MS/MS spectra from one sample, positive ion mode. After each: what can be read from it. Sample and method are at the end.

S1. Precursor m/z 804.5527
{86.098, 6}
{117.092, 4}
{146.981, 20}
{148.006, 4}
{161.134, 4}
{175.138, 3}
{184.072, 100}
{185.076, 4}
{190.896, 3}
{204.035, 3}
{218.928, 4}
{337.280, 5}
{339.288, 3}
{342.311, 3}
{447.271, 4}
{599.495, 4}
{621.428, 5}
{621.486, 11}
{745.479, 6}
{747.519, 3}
[M+H]+ of PC 38:7, C46H78NO8P. RT 10.6 min.
Assigned peaks: 184.072 C5H15NO4P+; 621.428 C36H62O6P+; 745.479 C43H70O8P+ (C3H9N lost)

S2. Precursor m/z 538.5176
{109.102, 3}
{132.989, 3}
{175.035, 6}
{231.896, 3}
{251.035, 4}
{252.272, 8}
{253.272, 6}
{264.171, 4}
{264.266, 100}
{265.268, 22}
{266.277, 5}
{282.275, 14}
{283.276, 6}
Fragments are those of a ceramide. Mass fits Cer 18:1;O2/16:0, C34H67NO3, as [M+H]+. Double-bond positions are not determined. RT 12.0 min.
Assigned peaks: 264.266 C18H34N+

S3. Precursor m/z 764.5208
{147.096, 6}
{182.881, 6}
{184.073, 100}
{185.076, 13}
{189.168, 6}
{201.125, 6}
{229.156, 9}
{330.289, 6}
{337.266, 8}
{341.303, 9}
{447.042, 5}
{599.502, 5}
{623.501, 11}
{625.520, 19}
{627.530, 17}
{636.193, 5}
Ion formula C43H75NO8P+; adduct and structure open. Likely class: Glycerophospholipids. RT 10.0 min.
Assigned peaks: 184.073 C5H15NO4P+; 201.125 C14H17O+; 229.156 C16H21O+; 341.303 C21H41O3+; 599.502 C39H67O4+; 623.501 C41H67O4+; 625.520 C41H69O4+; 627.530 C41H71O4+

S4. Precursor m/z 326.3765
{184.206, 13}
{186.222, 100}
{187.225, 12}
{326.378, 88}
Didecyl-dimethylammonium, CCCCCCCCCC[N+](C)(C)CCCCCCCCCC or a close isomer (C22H48N, [M]+). RT 9.2 min.
Chance of each structure for C22H48N [M]+: 0.96 Didecyl-dimethylammonium, CCCCCCCCCC[N+](C)(C)CCCCCCCCCC; 0.04 something else
Assigned peaks: 184.206 C12H26N+; 186.222 C12H28N+; 326.378 C22H48N+ precursor

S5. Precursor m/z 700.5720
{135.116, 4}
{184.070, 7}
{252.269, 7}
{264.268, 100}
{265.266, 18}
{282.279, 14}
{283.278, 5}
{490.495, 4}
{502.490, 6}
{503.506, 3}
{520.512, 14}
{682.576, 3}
[M+H]+ of HexCer 18:1;O2/16:0, C40H77NO8 (rule-based lipid annotation). RT 10.6 min.
Assigned peaks: 252.269 C17H34N+; 264.268 C18H34N+; 282.279 C18H36NO+; 490.495 C33H64NO+

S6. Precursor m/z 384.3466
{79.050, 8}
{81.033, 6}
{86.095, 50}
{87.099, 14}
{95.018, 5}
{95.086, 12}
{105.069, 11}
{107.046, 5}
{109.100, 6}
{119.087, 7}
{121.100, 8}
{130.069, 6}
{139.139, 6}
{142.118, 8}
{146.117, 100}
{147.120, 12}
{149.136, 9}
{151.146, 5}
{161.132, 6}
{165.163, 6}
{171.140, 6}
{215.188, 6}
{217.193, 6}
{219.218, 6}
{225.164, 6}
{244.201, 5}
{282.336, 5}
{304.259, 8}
Ion C23H46NO3+, likely [M+H]+ of C23H45NO3; structure open. RT 9.3 min.
Assigned peaks: 81.033 C5H5O+; 86.095 C5H12N+; 95.086 C7H11+; 105.069 C8H9+; 109.100 C8H13+; 121.100 C9H13+; 146.117 C7H16NO2+; 161.132 C12H17+; 165.163 C12H21+

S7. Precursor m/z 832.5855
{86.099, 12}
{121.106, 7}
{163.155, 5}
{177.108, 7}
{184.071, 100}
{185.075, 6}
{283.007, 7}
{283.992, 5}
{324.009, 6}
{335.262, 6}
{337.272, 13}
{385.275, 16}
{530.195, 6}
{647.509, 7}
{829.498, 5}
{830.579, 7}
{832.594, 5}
PC 40:7, C48H82NO8P, [M+H]+; phosphatidylcholine by its class-specific fragments. RT 9.7 min.
Assigned peaks: 184.071 C9H12O4+•; 337.272 C21H37O3+

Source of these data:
Sample origin: Mus musculus
MS platform: maXis
Study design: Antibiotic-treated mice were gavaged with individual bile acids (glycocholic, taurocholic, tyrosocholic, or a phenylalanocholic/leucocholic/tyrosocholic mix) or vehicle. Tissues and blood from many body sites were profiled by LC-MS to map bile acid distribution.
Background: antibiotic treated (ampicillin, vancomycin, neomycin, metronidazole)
Health: healthy
Material: duodenum
Treatment: vehicle gavage
Method: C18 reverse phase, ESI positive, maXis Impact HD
Extract: methanol-water (7:3)
Project: Antibiotic Mice All Tissue
MassIVE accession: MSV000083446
